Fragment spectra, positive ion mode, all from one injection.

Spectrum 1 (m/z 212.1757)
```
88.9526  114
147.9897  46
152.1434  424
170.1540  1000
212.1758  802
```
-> C11H22N3O+; most likely C11H21N3O as [M+H]+. No structure assigned. Estimated probability 0.81. Observed at 330 s.
Peak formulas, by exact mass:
212.1758 = precursor
170.1540 = C10H20NO+
152.1434 = C10H18N+

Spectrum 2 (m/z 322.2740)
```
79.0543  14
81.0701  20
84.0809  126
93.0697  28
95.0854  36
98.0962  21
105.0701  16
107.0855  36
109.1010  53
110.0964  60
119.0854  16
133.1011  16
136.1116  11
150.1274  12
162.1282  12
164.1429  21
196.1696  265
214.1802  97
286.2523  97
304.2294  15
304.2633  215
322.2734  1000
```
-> C20H36NO2+; most likely C20H35NO2 as [M+H]+. No structure assigned. Estimated probability 0.85. Observed at 331 s.
Peak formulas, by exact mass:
322.2734 = precursor
304.2633 = C20H34NO+
286.2523 = C20H32N+
214.1802 = C12H24NO2+
196.1696 = C12H22NO+
164.1429 = C11H18N+
162.1282 = C11H16N+
150.1274 = C10H16N+
136.1116 = C9H14N+
133.1011 = C10H13+
119.0854 = C9H11+
110.0964 = C7H12N+
109.1010 = C8H13+
107.0855 = C8H11+
105.0701 = C8H9+
98.0962 = C6H12N+
95.0854 = C7H11+
93.0697 = C7H9+
84.0809 = C5H10N+
81.0701 = C6H9+
79.0543 = C6H7+
Chance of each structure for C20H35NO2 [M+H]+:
CCC(O)C(C)=CCC(C)C=C1CN2CCCCC2C(C)(O)C1: 0.35
CC(=CCC(C)C=C1CN2CCCCC2C(C)(O)C1)CC(C)O: 0.06
CC1CC(O)CC(C)C1CC1=NC(C2CCCCC2)C(O)CC1: 0.03
none of these: 0.56

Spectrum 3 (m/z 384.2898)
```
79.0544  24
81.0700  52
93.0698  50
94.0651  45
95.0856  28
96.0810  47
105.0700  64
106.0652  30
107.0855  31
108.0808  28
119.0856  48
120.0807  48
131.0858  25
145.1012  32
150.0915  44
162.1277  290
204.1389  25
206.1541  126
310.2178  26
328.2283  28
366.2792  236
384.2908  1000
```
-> Ion formula C25H38NO2+; adduct and structure open. Estimated probability 1.00. Observed at 331 s.
Peak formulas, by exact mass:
384.2908 = precursor
366.2792 = C25H36NO+
328.2283 = C21H30NO2+
206.1541 = C13H20NO+
204.1389 = C13H18NO+
162.1277 = C11H16N+
150.0915 = C9H12NO+
145.1012 = C11H13+
131.0858 = C10H11+
120.0807 = C8H10N+
119.0856 = C9H11+
108.0808 = C7H10N+
107.0855 = C8H11+
106.0652 = C7H8N+
105.0700 = C8H9+
96.0810 = C6H10N+
95.0856 = C7H11+
94.0651 = C6H8N+
93.0698 = C7H9+
81.0700 = C6H9+
79.0544 = C6H7+

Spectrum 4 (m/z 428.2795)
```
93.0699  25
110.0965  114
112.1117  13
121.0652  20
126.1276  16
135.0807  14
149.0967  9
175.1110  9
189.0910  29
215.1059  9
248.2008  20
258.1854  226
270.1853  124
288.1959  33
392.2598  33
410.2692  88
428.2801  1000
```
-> Ion formula C26H38NO4+; adduct and structure open. Estimated probability 0.99. Observed at 332 s.
Peak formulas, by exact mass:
428.2801 = precursor
410.2692 = C26H36NO3+
392.2598 = C26H34NO2+
288.1959 = C18H26NO2+
270.1853 = C18H24NO+
258.1854 = C17H24NO+
248.2008 = C16H26NO+
215.1059 = C14H15O2+
189.0910 = C12H13O2+
175.1110 = C12H15O+
149.0967 = C10H13O+
135.0807 = C9H11O+
126.1276 = C8H16N+
121.0652 = C8H9O+
112.1117 = C7H14N+
110.0965 = C7H12N+
93.0699 = C7H9+

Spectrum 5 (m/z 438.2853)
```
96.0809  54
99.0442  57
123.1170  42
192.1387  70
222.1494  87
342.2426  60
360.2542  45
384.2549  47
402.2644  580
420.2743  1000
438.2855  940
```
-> Ion formula C24H40NO6+; adduct and structure open. Estimated probability 0.99. Observed at 340 s.
Peak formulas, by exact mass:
438.2855 = precursor
420.2743 = C24H38NO5+
402.2644 = C24H36NO4+
360.2542 = C22H34NO3+
342.2426 = C22H32NO2+
222.1494 = C13H20NO2+
192.1387 = C12H18NO+
123.1170 = C9H15+
99.0442 = C5H7O2+
96.0809 = C6H10N+

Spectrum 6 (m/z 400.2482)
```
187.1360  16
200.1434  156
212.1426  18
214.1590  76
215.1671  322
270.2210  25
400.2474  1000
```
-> Tentative composition C24H34NO4+. Estimated probability 0.77. Observed at 344 s.
Peak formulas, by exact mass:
400.2474 = precursor
270.2210 = C19H28N+
215.1671 = C15H21N+•
214.1590 = C15H20N+
212.1426 = C15H18N+
200.1434 = C14H18N+

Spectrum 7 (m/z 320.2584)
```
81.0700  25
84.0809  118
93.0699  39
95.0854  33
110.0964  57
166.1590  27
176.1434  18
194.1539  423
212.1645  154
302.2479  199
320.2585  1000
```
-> C20H34NO2+; most likely C20H33NO2 as [M+H]+. No structure assigned. Estimated probability 0.74. Observed at 347 s.
Peak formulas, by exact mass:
320.2585 = precursor
302.2479 = C20H32NO+
212.1645 = C12H22NO2+
194.1539 = C12H20NO+
176.1434 = C12H18N+
166.1590 = C11H20N+
110.0964 = C7H12N+
95.0854 = C7H11+
93.0699 = C7H9+
84.0809 = C5H10N+
81.0700 = C6H9+

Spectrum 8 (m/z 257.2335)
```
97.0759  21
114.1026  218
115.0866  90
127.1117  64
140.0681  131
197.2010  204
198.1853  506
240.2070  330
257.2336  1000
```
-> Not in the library, but it fragments like a known compound (CCCCCCCCCC(=O)NCCCCN=C(N)N) offset by -28.0313 = -C2H4. So [M+H]+ of C13H28N4O. Reads as C2H4 fewer (chain two carbons shorter). Observed at 354 s.
Peak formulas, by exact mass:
257.2336 = precursor
240.2070 = C13H26N3O+
198.1853 = C12H24NO+
197.2010 = C12H25N2+
127.1117 = C8H15O+
115.0866 = C5H11N2O+
114.1026 = C5H12N3+

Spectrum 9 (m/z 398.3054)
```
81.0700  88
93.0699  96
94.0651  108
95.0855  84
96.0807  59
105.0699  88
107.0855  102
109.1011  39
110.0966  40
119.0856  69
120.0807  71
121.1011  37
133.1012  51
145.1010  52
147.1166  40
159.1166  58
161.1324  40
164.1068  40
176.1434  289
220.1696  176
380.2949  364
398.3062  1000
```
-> Ion formula C26H40NO2+; adduct and structure open. Estimated probability 1.00. Observed at 365 s.
Peak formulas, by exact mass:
398.3062 = precursor
380.2949 = C26H38NO+
220.1696 = C14H22NO+
176.1434 = C12H18N+
164.1068 = C10H14NO+
161.1324 = C12H17+
159.1166 = C12H15+
147.1166 = C11H15+
145.1010 = C11H13+
133.1012 = C10H13+
121.1011 = C9H13+
120.0807 = C8H10N+
119.0856 = C9H11+
110.0966 = C7H12N+
109.1011 = C8H13+
107.0855 = C8H11+
105.0699 = C8H9+
96.0807 = C6H10N+
95.0855 = C7H11+
94.0651 = C6H8N+
93.0699 = C7H9+
81.0700 = C6H9+

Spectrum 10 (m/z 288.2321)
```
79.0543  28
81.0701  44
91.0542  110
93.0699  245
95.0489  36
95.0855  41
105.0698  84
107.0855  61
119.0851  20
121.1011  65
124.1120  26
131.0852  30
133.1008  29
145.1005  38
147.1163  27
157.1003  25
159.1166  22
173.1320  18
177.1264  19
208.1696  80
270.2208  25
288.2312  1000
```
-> Ion formula C19H30NO+; adduct and structure open. Estimated probability 1.00. Observed at 368 s.
Peak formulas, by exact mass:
288.2312 = precursor
270.2208 = C19H28N+
208.1696 = C13H22NO+
173.1320 = C13H17+
159.1166 = C12H15+
157.1003 = C12H13+
147.1163 = C11H15+
145.1005 = C11H13+
133.1008 = C10H13+
131.0852 = C10H11+
124.1120 = C8H14N+
121.1011 = C9H13+
119.0851 = C9H11+
107.0855 = C8H11+
105.0698 = C8H9+
95.0855 = C7H11+
95.0489 = C6H7O+
93.0699 = C7H9+
91.0542 = C7H7+
81.0701 = C6H9+
79.0543 = C6H7+

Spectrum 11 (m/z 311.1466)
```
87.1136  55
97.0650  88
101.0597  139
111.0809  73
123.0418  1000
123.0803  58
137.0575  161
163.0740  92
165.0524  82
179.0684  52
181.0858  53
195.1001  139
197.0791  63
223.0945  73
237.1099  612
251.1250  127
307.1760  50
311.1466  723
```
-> C14H24NaO6+; most likely C14H24O6 as [M+Na]+. No structure assigned. Estimated probability 0.93. Observed at 374 s.
Peak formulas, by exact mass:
311.1466 = precursor
251.1250 = C12H20NaO4+
237.1099 = C11H18NaO4+
223.0945 = C10H16NaO4+
197.0791 = C8H14NaO4+
195.1001 = C9H16NaO3+
181.0858 = C10H13O3+
179.0684 = C8H12NaO3+
165.0524 = C7H10NaO3+
163.0740 = C8H12NaO2+
137.0575 = C6H10NaO2+
123.0803 = C8H11O+
123.0418 = C5H8NaO2+
111.0809 = C7H11O+
101.0597 = C5H9O2+
97.0650 = C6H9O+

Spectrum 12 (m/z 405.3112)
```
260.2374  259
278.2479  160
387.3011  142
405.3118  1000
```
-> Ion formula C24H41N2O3+; adduct and structure open. Estimated probability 0.99. Observed at 374 s.
Peak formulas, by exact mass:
405.3118 = precursor
387.3011 = C24H39N2O2+
278.2479 = C18H32NO+
260.2374 = C18H30N+

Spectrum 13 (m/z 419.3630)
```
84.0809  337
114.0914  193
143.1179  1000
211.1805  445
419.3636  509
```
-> C26H47N2O2+; most likely C26H46N2O2 as [M+H]+. No structure assigned. Estimated probability 0.75. Observed at 385 s.
Peak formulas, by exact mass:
419.3636 = precursor
211.1805 = C12H23N2O+
143.1179 = C7H15N2O+
114.0914 = C6H12NO+
84.0809 = C5H10N+

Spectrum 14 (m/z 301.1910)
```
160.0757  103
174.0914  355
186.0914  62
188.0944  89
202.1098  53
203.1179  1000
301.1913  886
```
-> Ion formula C18H25N2O2+; adduct and structure open. Estimated probability 0.99. Observed at 396 s.
Peak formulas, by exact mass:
301.1913 = precursor
203.1179 = C12H15N2O+
186.0914 = C12H12NO+
174.0914 = C11H12NO+
160.0757 = C10H10NO+

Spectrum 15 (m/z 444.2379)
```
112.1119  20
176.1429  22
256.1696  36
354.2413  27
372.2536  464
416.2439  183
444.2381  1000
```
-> Tentative composition C25H34NO6+. Estimated probability 0.74. Observed at 399 s.
Peak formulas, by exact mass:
444.2381 = precursor
416.2439 = C24H34NO5+
372.2536 = C23H34NO3+
256.1696 = C17H22NO+
176.1429 = C12H18N+
112.1119 = C7H14N+

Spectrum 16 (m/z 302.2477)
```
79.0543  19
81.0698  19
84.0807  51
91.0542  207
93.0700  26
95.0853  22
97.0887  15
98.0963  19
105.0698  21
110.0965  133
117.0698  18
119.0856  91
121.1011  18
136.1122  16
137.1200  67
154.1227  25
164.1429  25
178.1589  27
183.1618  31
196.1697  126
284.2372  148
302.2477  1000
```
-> Ion formula C20H32NO+; adduct and structure open. Estimated probability 0.99. Observed at 412 s.
Peak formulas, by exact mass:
302.2477 = precursor
284.2372 = C20H30N+
196.1697 = C12H22NO+
178.1589 = C12H20N+
164.1429 = C11H18N+
154.1227 = C9H16NO+
136.1122 = C9H14N+
121.1011 = C9H13+
119.0856 = C9H11+
117.0698 = C9H9+
110.0965 = C7H12N+
105.0698 = C8H9+
98.0963 = C6H12N+
95.0853 = C7H11+
93.0700 = C7H9+
91.0542 = C7H7+
84.0807 = C5H10N+
81.0698 = C6H9+
79.0543 = C6H7+

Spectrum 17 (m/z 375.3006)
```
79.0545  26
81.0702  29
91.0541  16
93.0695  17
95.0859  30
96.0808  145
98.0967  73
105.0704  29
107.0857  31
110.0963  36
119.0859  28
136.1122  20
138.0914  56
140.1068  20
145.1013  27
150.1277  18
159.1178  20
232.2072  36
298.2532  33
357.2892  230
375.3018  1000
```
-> C23H39N2O2+; most likely C23H38N2O2 as [M+H]+. No structure assigned. Estimated probability 0.79. Observed at 414 s.
Peak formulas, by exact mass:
375.3018 = precursor
357.2892 = C23H37N2O+
298.2532 = C21H32N+
159.1178 = C12H15+
150.1277 = C10H16N+
145.1013 = C11H13+
140.1068 = C8H14NO+
138.0914 = C8H12NO+
136.1122 = C9H14N+
119.0859 = C9H11+
110.0963 = C7H12N+
107.0857 = C8H11+
105.0704 = C8H9+
98.0967 = C6H12N+
96.0808 = C6H10N+
95.0859 = C7H11+
93.0695 = C7H9+
91.0541 = C7H7+
81.0702 = C6H9+
79.0545 = C6H7+

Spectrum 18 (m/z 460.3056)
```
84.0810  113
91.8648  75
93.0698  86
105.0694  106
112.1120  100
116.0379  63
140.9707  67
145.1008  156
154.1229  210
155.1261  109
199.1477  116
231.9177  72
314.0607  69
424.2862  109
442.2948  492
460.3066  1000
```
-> Ion formula C27H42NO5+; adduct and structure open. Likely class: Steroids and steroid derivatives. Estimated probability 0.98. Observed at 423 s.
Peak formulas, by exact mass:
460.3066 = precursor
442.2948 = C27H40NO4+
424.2862 = C27H38NO3+
199.1477 = C15H19+
154.1229 = C9H16NO+
145.1008 = C11H13+
112.1120 = C7H14N+
105.0694 = C8H9+
93.0698 = C7H9+
84.0810 = C5H10N+

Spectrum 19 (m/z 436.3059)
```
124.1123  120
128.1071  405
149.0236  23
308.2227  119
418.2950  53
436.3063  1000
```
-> Tentative composition C25H42NO5+. Estimated probability 0.70. Observed at 426 s.
Peak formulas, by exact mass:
436.3063 = precursor
418.2950 = C25H40NO4+
308.2227 = C18H30NO3+
149.0236 = C8H5O3+
128.1071 = C7H14NO+
124.1123 = C8H14N+

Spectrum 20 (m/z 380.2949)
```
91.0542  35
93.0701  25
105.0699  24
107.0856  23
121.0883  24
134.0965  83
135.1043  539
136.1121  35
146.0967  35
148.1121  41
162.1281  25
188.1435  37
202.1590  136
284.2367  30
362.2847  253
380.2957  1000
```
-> Ion formula C26H38NO+; adduct and structure open. Estimated probability 0.90. Observed at 431 s.
Peak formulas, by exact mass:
380.2957 = precursor
362.2847 = C26H36N+
284.2367 = C20H30N+
202.1590 = C14H20N+
188.1435 = C13H18N+
162.1281 = C11H16N+
148.1121 = C10H14N+
146.0967 = C10H12N+
136.1121 = C9H14N+
135.1043 = C9H13N+•
134.0965 = C9H12N+
107.0856 = C8H11+
105.0699 = C8H9+
93.0701 = C7H9+
91.0542 = C7H7+

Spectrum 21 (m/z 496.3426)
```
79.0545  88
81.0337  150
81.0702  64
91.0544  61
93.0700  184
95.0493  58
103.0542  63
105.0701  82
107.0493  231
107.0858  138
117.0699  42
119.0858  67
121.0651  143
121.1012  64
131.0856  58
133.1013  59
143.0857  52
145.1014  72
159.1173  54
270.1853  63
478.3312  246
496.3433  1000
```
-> Ion formula C31H46NO4+; adduct and structure open. Estimated probability 0.98. Observed at 435 s.
Peak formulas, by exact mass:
496.3433 = precursor
478.3312 = C31H44NO3+
270.1853 = C18H24NO+
159.1173 = C12H15+
145.1014 = C11H13+
143.0857 = C11H11+
133.1013 = C10H13+
131.0856 = C10H11+
121.1012 = C9H13+
121.0651 = C8H9O+
119.0858 = C9H11+
117.0699 = C9H9+
107.0858 = C8H11+
107.0493 = C7H7O+
105.0701 = C8H9+
103.0542 = C8H7+
95.0493 = C6H7O+
93.0700 = C7H9+
91.0544 = C7H7+
81.0702 = C6H9+
81.0337 = C5H5O+
79.0545 = C6H7+

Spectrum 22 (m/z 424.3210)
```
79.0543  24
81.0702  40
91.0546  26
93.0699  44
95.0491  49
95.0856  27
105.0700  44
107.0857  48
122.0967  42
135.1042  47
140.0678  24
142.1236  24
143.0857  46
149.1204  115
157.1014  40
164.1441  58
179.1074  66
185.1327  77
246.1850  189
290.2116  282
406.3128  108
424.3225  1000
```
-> Ion formula C28H42NO2+; adduct and structure open. Estimated probability 0.98. Observed at 440 s.
Peak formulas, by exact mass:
424.3225 = precursor
290.2116 = C18H28NO2+
246.1850 = C16H24NO+
185.1327 = C14H17+
179.1074 = C11H15O2+
164.1441 = C11H18N+
157.1014 = C12H13+
149.1204 = C10H15N+•
143.0857 = C11H11+
142.1236 = C8H16NO+
135.1042 = C9H13N+•
122.0967 = C8H12N+
107.0857 = C8H11+
105.0700 = C8H9+
95.0856 = C7H11+
95.0491 = C6H7O+
93.0699 = C7H9+
91.0546 = C7H7+
81.0702 = C6H9+
79.0543 = C6H7+

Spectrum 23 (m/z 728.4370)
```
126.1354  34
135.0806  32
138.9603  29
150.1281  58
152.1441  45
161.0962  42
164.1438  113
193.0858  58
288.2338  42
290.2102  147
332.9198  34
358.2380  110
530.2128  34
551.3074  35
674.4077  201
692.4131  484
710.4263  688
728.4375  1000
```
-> C41H62NO10+; most likely C41H61NO10 as [M+H]+. No structure assigned. Estimated probability 0.94. Observed at 441 s.
Peak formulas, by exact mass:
728.4375 = precursor
710.4263 = C41H60NO9+
674.4077 = C41H56NO7+
358.2380 = C22H32NO3+
193.0858 = C11H13O3+
164.1438 = C11H18N+
161.0962 = C11H13O+
152.1441 = C10H18N+
150.1281 = C10H16N+
135.0806 = C9H11O+
Chance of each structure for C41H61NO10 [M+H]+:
C=C1CCC(O)C2=NCC(C)C(C)CC23CCC(C2C=C(C)C(=O)O2)=C(C)C3C(O)C(C)(O)C(O)CC2CCC3(CCC4(OC(CCC4O)C1)O3)O2 (in silico): 0.05
C=C1CCCC2=NCC(C)C(C)CC23CCC(C(=O)O)=CC3C2OC3(CC4CCCC5(CCC6(OC(CCC6(O)CO)C1)O5)O4)CC(C)C(O)C2O3 (in silico): 0.04
CC1CN=C2CCCC3(CO3)CC3CCC(C)(O)C4(CCC5(CCCC(CC67CC(C)C(O)C(O6)C(O7)C6C=C(C(=O)O)CCC26CC1C)O5)O4)O3 (in silico): 0.03
none of these: 0.88

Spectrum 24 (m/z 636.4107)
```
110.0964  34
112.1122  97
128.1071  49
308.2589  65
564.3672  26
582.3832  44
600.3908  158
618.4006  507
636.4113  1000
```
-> Tentative composition C35H58NO9+. Another ion of the same compound would help confirm this. Estimated probability 0.68. Observed at 447 s.
Peak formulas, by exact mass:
636.4113 = precursor
618.4006 = C35H56NO8+
600.3908 = C35H54NO7+
564.3672 = C35H50NO5+
308.2589 = C19H34NO2+
128.1071 = C7H14NO+
112.1122 = C7H14N+
110.0964 = C7H12N+

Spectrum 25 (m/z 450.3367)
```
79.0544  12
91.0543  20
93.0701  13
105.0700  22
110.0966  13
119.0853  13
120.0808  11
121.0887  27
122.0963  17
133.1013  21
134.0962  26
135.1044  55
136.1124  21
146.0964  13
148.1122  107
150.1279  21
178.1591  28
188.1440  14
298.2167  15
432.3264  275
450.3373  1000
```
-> Tentative composition C30H44NO2+. Estimated probability 0.76. Observed at 451 s.
Peak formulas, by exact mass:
450.3373 = precursor
432.3264 = C30H42NO+
298.2167 = C20H28NO+
188.1440 = C13H18N+
178.1591 = C12H20N+
150.1279 = C10H16N+
148.1122 = C10H14N+
146.0964 = C10H12N+
136.1124 = C9H14N+
135.1044 = C9H13N+•
134.0962 = C9H12N+
133.1013 = C10H13+
122.0963 = C8H12N+
120.0808 = C8H10N+
119.0853 = C9H11+
110.0966 = C7H12N+
105.0700 = C8H9+
93.0701 = C7H9+
91.0543 = C7H7+
79.0544 = C6H7+

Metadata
Source given for the study: environmental samples
MS platform: Q Exactive
Sample metadata: extract: solid phase extraction (PPL), methanol; method: C18 reverse phase, Q Exactive, positive ESI; material: dissolved organic matter from seawater (PPL extract); setting: oxycline
Data set: Lab ETNP 2017 and 2018
Repository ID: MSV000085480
